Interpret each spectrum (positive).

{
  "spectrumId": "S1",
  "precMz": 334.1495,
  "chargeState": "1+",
  "ions": [[172.0969, 100, "C8H14NO3+"], [154.0863, 58, "C8H12NO2+"], [126.0915, 47, "C7H12NO+"], [155.0702, 31, "C8H11O3+"], [109.0651, 18, "C7H9O+"], [81.0706, 17, "C6H9+"], [127.0754, 17, "C7H11O2+"], [85.0291, 16, "C4H5O2+"], [69.0341, 6, "C4H5O+"], [55.0549, 6, "C4H7+"], [317.2111, 6], [83.0860, 5, "C6H11+"], [317.1126, 5], [97.0287, 5, "C5H5O2+"], [137.0594, 4, "C8H9O2+"], [85.0652, 4, "C5H9O+"], [91.0546, 4, "C7H7+"], [70.0657, 4, "C4H8N+"]]
}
Composition C14H24NO8+; not identified further. Collision energy 27.5.

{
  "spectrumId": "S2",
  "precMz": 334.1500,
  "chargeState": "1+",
  "ions": [[137.0599, 100, "C8H9O2+"], [85.0291, 29, "C4H5O2+"], [155.0704, 12, "C8H11O3+"], [91.0549, 10, "C7H7+"], [145.0499, 7, "C6H9O4+"], [97.0291, 7, "C5H5O2+"], [119.0496, 7, "C8H7O+"], [69.0343, 6, "C4H5O+"], [180.0870, 6, "C6H14NO5+"], [127.0393, 5, "C6H7O3+"], [61.0294, 3], [138.0631, 3], [81.0341, 2], [109.0289, 2], [179.0708, 2], [263.0922, 2], [317.1141, 2], [57.0343, 2]]
}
Likely formula C14H20O8 ([M+NH4]+, ion C14H24NO8+). Class: Organooxygen compounds. Collision energy 27.5.
Structure candidates for C14H20O8 [M+NH4]+, most likely first: 2-Hydroxy-4-(2-hydroxyethyl)phenyl-beta-D-glucopyranoside, OCCc1ccc(OC2OC(CO)C(O)C(O)C2O)c(O)c1: 0.20; Cimidahurinine, OCCc1ccc(O)c(OC2OC(CO)C(O)C(O)C2O)c1: 0.09; something else: 0.71

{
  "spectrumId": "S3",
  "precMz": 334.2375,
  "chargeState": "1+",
  "ions": [[317.2110, 100, "C20H29O3+ (NH3 lost)"], [83.0498, 18, "C5H7O+"], [95.0860, 11, "C7H11+"], [135.0804, 10, "C9H11O+"], [107.0860, 9, "C8H11+"], [81.0705, 8, "C6H9+"], [67.0551, 7, "C5H7+"], [93.0705, 7, "C7H9+"], [119.0858, 7, "C9H11+"], [133.1014, 7, "C10H13+"], [109.1016, 7, "C8H13+"], [271.2059, 7, "C19H27O+ (CH5NO2 lost)"], [299.2000, 6], [121.1013, 6, "C9H13+"], [105.0703, 6, "C8H9+"], [55.0551, 5, "C4H7+"], [318.2139, 5], [145.1015, 4, "C11H13+"]]
}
Level 3: related to the [M+NH4]+ ion of 5-(1,2,4a,5-tetramethyl-7-oxo-3,4,8,8a-tetrahydro-2H-naphthalen-1-yl)-3-methylpentanoic acid, CC1=CC(=O)CC2C1(C)CCC(C)C2(C)CCC(C)CC(=O)O, with -H4 (-4.0313 Da). So [M+NH4]+ of C20H28O3. Likely change: four fewer hydrogens (two more double bonds or rings). The formula is firmer than the structure. Collision energy 27.5.

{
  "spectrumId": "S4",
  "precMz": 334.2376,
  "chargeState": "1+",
  "ions": [[317.2111, 100, "C20H29O3+ (NH3 lost)"], [119.0858, 35, "C9H11+"], [95.0860, 28, "C7H11+"], [109.1016, 25, "C8H13+"], [299.2007, 19, "C20H27O2+ (H2O + NH3 lost)"], [69.0707, 18, "C5H9+"], [107.0859, 17, "C8H11+"], [81.0706, 15, "C6H9+"], [105.0703, 14, "C8H9+"], [133.1012, 14, "C10H13+"], [67.0550, 13, "C5H7+"], [121.1013, 12, "C9H13+"], [93.0704, 11, "C7H9+"], [159.1170, 11, "C12H15+"], [97.0653, 11], [111.0442, 9], [145.1012, 9, "C11H13+"], [123.1172, 9, "C9H15+"]]
}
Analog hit: 5-(1,2,4a,5-tetramethyl-7-oxo-3,4,8,8a-tetrahydro-2H-naphthalen-1-yl)-3-methylpentanoic acid | CC1=CC(=O)CC2C1(C)CCC(C)C2(C)CCC(C)CC(=O)O | [M+NH4]+ | delta -4.0313 | -H4. So [M+NH4]+ of C20H28O3. Treat the relationship as a lead only. Collision energy 27.5.

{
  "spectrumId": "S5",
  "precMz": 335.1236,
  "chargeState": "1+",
  "ions": [[69.0707, 100, "C5H9+"], [150.0551, 76, "C8H8NO2+"], [317.1134, 33, "C16H17N2O5+ (H2O lost)"], [335.1234, 32, "C16H19N2O6+ precursor"], [218.1177, 28, "C13H16NO2+"], [166.0500, 27, "C8H8NO3+"], [246.1127, 22, "C14H16NO3+ (C2H3NO3 lost)"], [81.0706, 21, "C6H9+"], [97.0653, 16, "C6H9O+"], [163.0388, 14, "C9H7O3+"], [228.1023, 13, "C14H14NO2+"], [289.1186, 11, "C15H17N2O4+ (CH2O2 lost)"], [275.0454, 11], [95.0860, 10, "C7H11+"], [140.0706, 9, "C7H10NO2+"], [176.0344, 8, "C9H6NO3+"], [173.1539, 8], [137.1328, 8]]
}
Composition C16H19N2O6+; not identified further. Collision energy 27.5.

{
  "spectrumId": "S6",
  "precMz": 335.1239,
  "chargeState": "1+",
  "ions": [[150.0551, 100, "C8H8NO2+"], [69.0707, 99, "C5H9+"], [166.0500, 36, "C8H8NO3+"], [287.1027, 27, "C15H15N2O4+ (CH4O2 lost)"], [317.1131, 26, "C16H17N2O5+ (H2O lost)"], [335.1239, 18, "C16H19N2O6+ precursor"], [97.0653, 17, "C6H9O+"], [218.1175, 17, "C13H16NO2+"], [246.1125, 16, "C14H16NO3+ (C2H3NO3 lost)"], [122.0604, 11, "C7H8NO+"], [140.0708, 10, "C7H10NO2+"], [228.1024, 10, "C14H14NO2+"], [176.0341, 9, "C9H6NO3+"], [67.0551, 7, "C5H7+"], [289.1183, 7, "C15H17N2O4+ (CH2O2 lost)"], [271.1080, 6, "C15H15N2O3+ (CH2O2 + H2O lost)"], [299.1021, 6], [202.1229, 5, "C13H16NO+"]]
}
Composition C16H19N2O6+; not identified further. Collision energy 27.5.

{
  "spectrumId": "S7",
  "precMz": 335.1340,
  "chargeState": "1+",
  "ions": [[173.0811, 100, "C8H13O4+"], [141.0549, 37, "C7H9O3+"], [113.0602, 35, "C6H9O2+"], [81.0342, 28, "C5H5O+"], [177.0072, 24], [85.0291, 22, "C4H5O2+"], [195.0178, 22], [98.9760, 21], [116.9864, 18], [265.0236, 15], [95.0497, 15, "C6H7O+"], [71.0500, 13, "C4H7O+"], [109.0290, 13, "C6H5O2+"], [69.0344, 13, "C4H5O+"], [134.9966, 12], [127.0393, 10, "C6H7O3+"], [147.0444, 8, "C9H7O2+"], [97.0291, 8, "C5H5O2+"]]
}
Likely formula C14H22O9 ([M+H]+, ion C14H23O9+). Collision energy 27.5.

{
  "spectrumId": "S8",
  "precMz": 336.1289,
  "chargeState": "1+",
  "ions": [[85.0290, 100, "C4H5O2+"], [88.0763, 56, "C4H10NO+"], [127.0392, 53, "C6H7O3+"], [105.0186, 40, "C3H5O4+"], [69.0343, 35, "C4H5O+"], [87.0083, 31, "C3H3O3+"], [97.0289, 20, "C5H5O2+"], [109.0288, 20, "C6H5O2+"], [145.0495, 19, "C6H9O4+"], [81.0342, 19, "C5H5O+"], [99.0445, 12, "C5H7O2+"], [231.0497, 11, "C9H11O7+"], [159.0290, 8, "C6H7O5+"], [110.0719, 8], [55.0187, 6, "C3H3O+"], [57.0341, 6, "C3H5O+"], [61.0291, 5, "C2H5O2+"], [73.0290, 5, "C3H5O2+"]]
}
Tentative composition C13H22NO9+. Collision energy 27.5.

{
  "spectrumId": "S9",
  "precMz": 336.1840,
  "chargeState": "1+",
  "ions": [[161.1326, 100, "C12H17+"], [179.1431, 88, "C12H19O+"], [95.0861, 86, "C7H11+"], [197.1537, 81, "C12H21O2+"], [81.0706, 76, "C6H9+"], [336.1833, 38, "C15H30NO5S+ precursor"], [319.1570, 37, "C15H27O5S+ (NH3 lost)"], [119.0857, 37, "C9H11+"], [133.1012, 33, "C10H13+"], [67.0551, 27, "C5H7+"], [105.0704, 26, "C8H9+"], [97.0654, 25, "C6H9O+"], [135.1171, 21, "C10H15+"], [69.0707, 19, "C5H9+"], [85.0655, 19, "C5H9O+"], [91.0548, 19, "C7H7+"], [93.0705, 19, "C7H9+"], [102.0553, 18, "C4H8NO2+"]]
}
Likely formula C15H29NO5S ([M+H]+, ion C15H30NO5S+). Collision energy 27.5.

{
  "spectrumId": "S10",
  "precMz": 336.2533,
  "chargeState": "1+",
  "ions": [[319.2271, 100, "C20H31O3+ (NH3 lost)"], [95.0861, 30, "C7H11+"], [119.0859, 27, "C9H11+"], [81.0707, 22, "C6H9+"], [67.0551, 19, "C5H7+"], [109.1018, 19, "C8H13+"], [93.0706, 16, "C7H9+"], [69.0707, 16, "C5H9+"], [301.2160, 16, "C20H29O2+ (H2O + NH3 lost)"], [107.0859, 13, "C8H11+"], [147.1167, 9, "C11H15+"], [133.1015, 9, "C10H13+"], [97.0652, 8, "C6H9O+"], [263.1645, 8, "C16H23O3+ (C4H11N lost)"], [121.1014, 8, "C9H13+"], [159.1168, 8, "C12H15+"], [79.0548, 8, "C6H7+"], [105.0703, 8, "C8H9+"]]
}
Likely formula C20H30O3 ([M+NH4]+, ion C20H34NO3+). Collision energy 27.5.

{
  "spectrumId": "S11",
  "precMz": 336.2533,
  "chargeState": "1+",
  "ions": [[109.1016, 100, "C8H13+"], [175.1119, 59, "C12H15O+"], [301.2165, 57, "C20H29O2+ (H2O + NH3 lost)"], [319.2271, 43, "C20H31O3+ (NH3 lost)"], [67.0551, 43, "C5H7+"], [95.0861, 42, "C7H11+"], [81.0706, 32, "C6H9+"], [147.1170, 30, "C11H15+"], [193.1225, 28, "C12H17O2+"], [119.0858, 24, "C9H11+"], [107.0859, 19, "C8H11+"], [69.0707, 16, "C5H9+"], [93.0704, 16, "C7H9+"], [105.0704, 16, "C8H9+"], [133.1013, 15, "C10H13+"], [121.1014, 14, "C9H13+"], [79.0550, 12, "C6H7+"], [55.0551, 11, "C4H7+"]]
}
Composition C20H34NO3+; not identified further. Collision energy 27.5.

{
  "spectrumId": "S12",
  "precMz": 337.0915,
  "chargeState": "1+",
  "ions": [[163.0390, 100, "C9H7O3+"], [337.0918, 46, "C16H17O8+ precursor"], [135.0442, 18, "C8H7O2+"], [145.0285, 14, "C9H5O2+"], [95.0497, 7, "C6H7O+"], [117.0337, 7, "C8H5O+"], [89.0391, 5, "C7H5+"], [181.0495, 3], [105.0339, 2], [67.0550, 2], [107.0497, 2], [139.0390, 2], [164.0423, 2], [83.0498, 2], [93.0340, 2], [111.0448, 1], [65.0394, 1], [69.0343, 1]]
}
Likely formula C16H16O8 ([M+H]+, ion C16H17O8+). Collision energy 27.5.
Structure candidates for C16H16O8 [M+H]+, most likely first: Dactylifric acid, O=C(C=Cc1ccc(O)c(O)c1)OC1C=C(C(=O)O)CC(O)C1O: 0.14; 3-Caffeoylquinic acid lactone, O=C(C=Cc1ccc(O)c(O)c1)OC1CC2(O)CC(OC2=O)C1O: 0.09; 4-o-caffeoylshikimic acid, O=C(C=Cc1ccc(O)c(O)c1)OC1C(O)C=C(C(=O)O)CC1O: 0.07; O=C(C=Cc1ccc(O)c(O)c1)OC12CC(O)C(O)C(C1)OC2=O: 0.05; something else: 0.65

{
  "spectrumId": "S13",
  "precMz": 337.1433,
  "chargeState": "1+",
  "ions": [[175.0755, 100, "C11H11O2+"], [337.1434, 74, "C21H21O4+ precursor"], [160.0521, 32, "C10H8O2+•"], [306.1249, 29, "C20H18O3+•"], [151.0755, 24, "C9H11O2+"], [305.1173, 22, "C20H17O3+ (CH4O lost)"], [291.1016, 20, "C19H15O3+ (C2H6O lost)"], [274.0988, 13, "C19H14O2+•"], [273.0909, 10, "C19H13O2+ (C2H8O2 lost)"], [199.0752, 10, "C13H11O2+"], [277.1223, 10, "C19H17O2+ (C2H4O2 lost)"], [231.0807, 9, "C17H11O+"], [261.0913, 8, "C18H13O2+ (C3H8O2 lost)"], [245.0961, 7, "C18H13O+ (C3H8O3 lost)"], [322.1200, 7], [275.1061, 7], [246.1035, 7], [136.0520, 7]]
}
Composition C21H21O4+; not identified further. Collision energy 27.5.

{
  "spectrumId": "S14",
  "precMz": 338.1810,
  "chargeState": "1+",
  "ions": [[141.0911, 100, "C8H13O2+"], [147.0441, 85, "C9H7O2+"], [97.0654, 53, "C6H9O+"], [123.0808, 19, "C8H11O+"], [95.0861, 17, "C7H11+"], [119.0495, 17, "C8H7O+"], [81.0705, 16, "C6H9+"], [159.1018, 14, "C8H15O3+"], [85.0290, 10, "C4H5O2+"], [91.0548, 7, "C7H7+"], [87.0924, 5], [177.0544, 4], [67.0550, 4], [142.0943, 3], [55.0188, 3], [79.0549, 3], [69.0342, 2], [93.0705, 2]]
}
Likely formula C14H24O8 ([M+NH4]+, ion C14H28NO8+). Collision energy 27.5.

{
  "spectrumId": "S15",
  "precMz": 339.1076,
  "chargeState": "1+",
  "ions": [[147.0442, 100, "C9H7O2+"], [119.0495, 24, "C8H7O+"], [91.0549, 9, "C7H7+"], [148.0475, 3], [177.0543, 2], [65.0394, 1], [145.0282, 1]]
}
Composition C16H19O8+; not identified further. Collision energy 27.5.

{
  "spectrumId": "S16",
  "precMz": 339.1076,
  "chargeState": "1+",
  "ions": [[177.0547, 100, "C10H9O3+"], [145.0285, 47, "C9H5O2+"], [117.0338, 18, "C8H5O+"], [97.0290, 10, "C5H5O2+"], [339.1075, 9, "C16H19O8+ precursor"], [149.0598, 7, "C9H9O2+"], [89.0392, 6, "C7H5+"], [69.0343, 5, "C4H5O+"], [178.0580, 3], [85.0291, 3], [195.0655, 3], [321.0967, 2], [81.0343, 2], [135.0442, 2], [186.0543, 2], [146.0315, 1], [57.0343, 1], [147.0443, 1]]
}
Composition C16H19O8+; not identified further. Class: Cinnamic acids and derivatives. Collision energy 27.5.

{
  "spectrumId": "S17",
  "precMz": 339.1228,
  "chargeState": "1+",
  "ions": [[147.0441, 100, "C9H7O2+"], [307.0964, 65, "C19H15O4+ (CH4O lost)"], [339.1228, 47, "C20H19O5+ precursor"], [162.0676, 37, "C10H10O2+•"], [177.0547, 36, "C10H9O3+"], [137.0598, 24, "C8H9O2+"], [119.0494, 21, "C8H7O+"], [161.0598, 21, "C10H9O2+"], [149.0598, 17, "C9H9O2+"], [91.0548, 17, "C7H7+"], [215.0700, 14, "C13H11O3+"], [130.0415, 12, "C9H6O+•"], [321.1122, 11, "C20H17O4+ (H2O lost)"], [102.0469, 11, "C8H6+•"], [103.0548, 11, "C8H7+"], [131.0494, 11, "C9H7O+"], [219.0806, 11, "C16H11O+"], [279.1015, 9, "C18H15O3+ (C2H4O2 lost)"]]
}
Composition C20H19O5+; not identified further. Collision energy 27.5.

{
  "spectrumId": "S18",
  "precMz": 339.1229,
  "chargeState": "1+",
  "ions": [[135.0442, 100, "C8H7O2+"], [309.1123, 41, "C19H17O4+ (CH2O lost)"], [175.0756, 37, "C11H11O2+"], [339.1227, 35, "C20H19O5+ precursor"], [161.0599, 33, "C10H9O2+"], [187.0754, 27, "C12H11O2+"], [105.0703, 25, "C8H9+"], [219.0807, 21, "C16H11O+"], [177.0547, 21, "C10H9O3+"], [249.0908, 15, "C17H13O2+ (C3H6O3 lost)"], [191.0856, 15, "C15H11+"], [119.0494, 15, "C8H7O+"], [133.0650, 14, "C9H9O+"], [147.0441, 14, "C9H7O2+"], [160.0522, 13, "C10H8O2+•"], [277.0866, 13, "C18H13O3+ (C2H6O2 lost)"], [91.0549, 12, "C7H7+"], [321.1137, 10, "C20H17O4+ (H2O lost)"]]
}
Composition C20H19O5+; not identified further. Collision energy 27.5.

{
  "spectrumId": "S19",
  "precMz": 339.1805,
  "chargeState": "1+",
  "ions": [[147.0441, 100, "C9H7O2+"], [257.1537, 49, "C17H21O2+ (CH6O4 lost)"], [119.0859, 31, "C9H11+"], [105.0703, 30, "C8H9+"], [119.0495, 25, "C8H7O+"], [91.0549, 23, "C7H7+"], [81.0706, 23, "C6H9+"], [159.1168, 21, "C12H15+"], [133.1012, 19, "C10H13+"], [93.0704, 18, "C7H9+"], [107.0859, 17, "C8H11+"], [239.1431, 17, "C17H19O+"], [177.0546, 16, "C10H9O3+"], [303.1595, 16, "C18H23O4+ (2 H2O lost)"], [161.0600, 16, "C10H9O2+"], [67.0550, 15, "C5H7+"], [197.1328, 15, "C15H17+"], [321.1701, 15, "C18H25O5+ (H2O lost)"]]
}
Likely formula C18H26O6 ([M+H]+, ion C18H27O6+). Collision energy 27.5.

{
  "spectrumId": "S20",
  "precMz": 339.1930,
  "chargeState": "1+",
  "ions": [[339.1931, 100, "C20H28NaO3+ precursor"], [177.0549, 2, "C10H9O3+"], [81.0705, 2, "C6H9+"], [95.0860, 2, "C7H11+"], [145.0282, 1, "C9H5O2+"], [147.0442, 1, "C9H7O2+"], [105.0702, 1, "C8H9+"], [107.0861, 1, "C8H11+"], [67.0549, 1, "C5H7+"], [81.0340, 1, "C5H5O+"], [93.0702, 1, "C7H9+"], [147.1170, 1, "C11H15+"], [283.1696, 1, "C19H23O2+ (CH5NaO lost)"], [69.0705, 1, "C5H9+"], [109.1015, 1, "C8H13+"], [119.0859, 1, "C9H11+"], [121.1013, 1, "C9H13+"], [69.0343, 1, "C4H5O+"]]
}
Likely formula C20H28O3 ([M+Na]+, ion C20H28NaO3+). Collision energy 27.5.

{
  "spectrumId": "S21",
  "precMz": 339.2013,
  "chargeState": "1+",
  "ions": [[71.0499, 100, "C4H7O+"], [141.1274, 81, "C9H17O+"], [147.0440, 60, "C9H7O2+"], [81.0705, 52, "C6H9+"], [159.1380, 40, "C9H19O2+"], [177.1486, 38, "C9H21O3+"], [67.0550, 25, "C5H7+"], [123.1170, 13, "C9H15+"], [136.0620, 12], [119.0494, 11, "C8H7O+"], [85.0655, 7, "C5H9O+"], [85.0290, 6, "C4H5O2+"], [91.0546, 6, "C7H7+"], [72.0815, 5], [55.0551, 5, "C4H7+"], [89.1079, 4], [69.0344, 4], [93.0703, 3]]
}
Likely formula C15H30O8 ([M+H]+, ion C15H31O8+). Collision energy 27.5.

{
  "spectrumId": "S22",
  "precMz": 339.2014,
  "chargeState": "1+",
  "ions": [[71.0499, 100, "C4H7O+"], [147.0441, 77, "C9H7O2+"], [141.1275, 70, "C9H17O+"], [81.0706, 44, "C6H9+"], [177.1486, 43, "C9H21O3+"], [159.1381, 33, "C9H19O2+"], [67.0551, 20, "C5H7+"], [136.0618, 18], [119.0495, 14, "C8H7O+"], [123.1172, 14, "C9H15+"], [177.0546, 10, "C10H9O3+"], [85.0291, 7, "C4H5O2+"], [91.0548, 7, "C7H7+"], [85.0656, 6, "C5H9O+"], [163.0390, 6, "C9H7O3+"], [55.0551, 5, "C4H7+"], [70.0660, 5], [145.0283, 5, "C9H5O2+"]]
}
Likely formula C15H30O8 ([M+H]+, ion C15H31O8+). Collision energy 27.5.

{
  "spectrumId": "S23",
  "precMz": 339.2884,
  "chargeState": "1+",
  "ions": [[339.2895, 100, "C21H39O3+ precursor"], [69.0707, 38, "C5H9+"], [55.0551, 27, "C4H7+"], [83.0862, 23, "C6H11+"], [81.0706, 21, "C6H9+"], [95.0861, 21, "C7H11+"], [67.0551, 19, "C5H7+"], [57.0344, 16, "C3H5O+"], [97.1017, 14, "C7H13+"], [57.0708, 12, "C4H9+"], [93.0704, 11, "C7H9+"], [109.1016, 10, "C8H13+"], [121.1014, 9, "C9H13+"], [135.1168, 9, "C10H15+"], [79.0549, 8, "C6H7+"], [107.0859, 8, "C8H11+"], [71.0863, 7, "C5H11+"], [97.0653, 4, "C6H9O+"]]
}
Likely formula C21H40O4 ([M+H-H2O]+, ion C21H39O3+). Class: Glycerolipids. Collision energy 27.5.

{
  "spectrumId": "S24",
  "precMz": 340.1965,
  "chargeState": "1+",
  "ions": [[143.1068, 100, "C8H15O2+"], [125.0963, 99, "C8H13O+"], [97.1017, 70, "C7H13+"], [55.0551, 36, "C4H7+"], [83.0862, 31, "C6H11+"], [130.0653, 31], [161.1174, 23, "C8H17O3+"], [85.0291, 17, "C4H5O2+"], [163.0754, 16, "C10H11O2+"], [131.0494, 15, "C9H7O+"], [81.0706, 14, "C6H9+"], [107.0861, 13, "C8H11+"], [69.0343, 12, "C4H5O+"], [137.0601, 10, "C8H9O2+"], [103.0546, 9, "C8H7+"], [97.0290, 7, "C5H5O2+"], [67.0550, 7, "C5H7+"], [69.0706, 6, "C5H9+"]]
}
Composition C14H30NO8+; not identified further. Collision energy 27.5.

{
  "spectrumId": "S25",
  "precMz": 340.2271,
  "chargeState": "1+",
  "ions": [[299.2003, 100, "C20H27O2+ (C2H3N lost)"], [105.0703, 37, "C8H9+"], [340.2296, 36, "C22H30NO2+ precursor"], [119.0858, 35, "C9H11+"], [133.1012, 33, "C10H13+"], [284.1728, 28], [145.1013, 25, "C11H13+"], [93.0703, 22, "C7H9+"], [109.1015, 22, "C8H13+"], [95.0862, 20, "C7H11+"], [121.1011, 18, "C9H13+"], [91.0548, 18, "C7H7+"], [147.1171, 14, "C11H15+"], [183.1174, 14, "C14H15+"], [56.9657, 14], [159.1171, 14, "C12H15+"], [157.1014, 14, "C12H13+"], [67.0551, 13, "C5H7+"]]
}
Composition C22H30NO2+; not identified further. Collision energy 27.5.

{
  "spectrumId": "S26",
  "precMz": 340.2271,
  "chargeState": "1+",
  "ions": [[299.2005, 100, "C20H27O2+ (C2H3N lost)"], [95.0859, 51, "C7H11+"], [119.0857, 42, "C9H11+"], [81.0705, 35, "C6H9+"], [67.0551, 35, "C5H7+"], [105.0702, 31, "C8H9+"], [340.2269, 25, "C22H30NO2+ precursor"], [69.0705, 24, "C5H9+"], [93.0702, 23, "C7H9+"], [133.1010, 22, "C10H13+"], [83.0861, 20, "C6H11+"], [55.0550, 19, "C4H7+"], [107.0857, 18, "C8H11+"], [145.1010, 18, "C11H13+"], [57.0707, 16, "C4H9+"], [79.0548, 15, "C6H7+"], [121.1013, 14, "C9H13+"], [91.0545, 14, "C7H7+"]]
}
Composition C22H30NO2+; not identified further. Collision energy 27.5.

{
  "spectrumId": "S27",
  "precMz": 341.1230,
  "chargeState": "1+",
  "ions": [[263.0910, 100, "C14H15O5+ (C2H6O3 lost)"], [275.0914, 54, "C15H15O5+ (CH6O3 lost)"], [209.0808, 45, "C11H13O4+"], [137.0597, 37, "C8H9O2+"], [221.0807, 34, "C12H13O4+"], [287.0914, 28, "C16H15O5+ (3 H2O lost)"], [191.0702, 28, "C11H11O3+"], [305.1017, 24, "C16H17O6+ (2 H2O lost)"], [217.0858, 23, "C13H13O3+"], [257.0809, 20, "C15H13O4+ (CH8O4 lost)"], [323.1115, 20], [189.0909, 19, "C12H13O2+"], [235.0961, 17, "C13H15O4+"], [197.0808, 16, "C10H13O4+"], [175.0754, 14, "C11H11O2+"], [161.0598, 14, "C10H9O2+"], [97.0289, 14, "C5H5O2+"], [187.0755, 13, "C12H11O2+"]]
}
Composition C16H21O8+; not identified further. Collision energy 27.5.

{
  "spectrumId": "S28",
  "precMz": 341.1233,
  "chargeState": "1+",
  "ions": [[163.0755, 100, "C10H11O2+"], [131.0493, 94, "C9H7O+"], [103.0547, 61, "C8H7+"], [137.0598, 29, "C8H9O2+"], [97.0290, 7, "C5H5O2+"], [168.0660, 5], [191.0705, 4, "C11H11O3+"], [161.0597, 4], [323.1288, 4], [164.0803, 4], [84.0451, 3], [217.0857, 3], [291.1007, 3], [107.0497, 3], [138.0547, 3], [187.0755, 3], [179.0707, 3], [122.0363, 2]]
}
Likely formula C16H20O8 ([M+H]+, ion C16H21O8+). Collision energy 27.5.

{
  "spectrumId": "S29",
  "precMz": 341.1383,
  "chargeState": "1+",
  "ions": [[137.0599, 100, "C8H9O2+"], [291.1017, 56, "C19H15O3+ (CH6O2 lost)"], [187.0756, 48, "C12H11O2+"], [271.0968, 45, "C16H15O4+ (C4H6O lost)"], [341.1386, 40, "C20H21O5+ precursor"], [323.1283, 27, "C20H19O4+ (H2O lost)"], [116.0712, 22], [175.0757, 19, "C11H11O2+"], [248.0834, 19, "C17H12O2+•"], [263.1067, 18, "C18H15O2+ (C2H6O3 lost)"], [217.0861, 17, "C13H13O3+"], [240.0785, 15, "C15H12O3+•"], [211.0757, 13, "C14H11O2+"], [311.1280, 13, "C19H19O4+ (CH2O lost)"], [256.0725, 13], [189.0913, 12, "C12H13O2+"], [231.0803, 12, "C17H11O+"], [203.0859, 12, "C16H11+"]]
}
Composition C20H21O5+; not identified further. Collision energy 27.5.

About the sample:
Organism listed for the study: Solidago canadensis
MS platform: Q Exactive
Title: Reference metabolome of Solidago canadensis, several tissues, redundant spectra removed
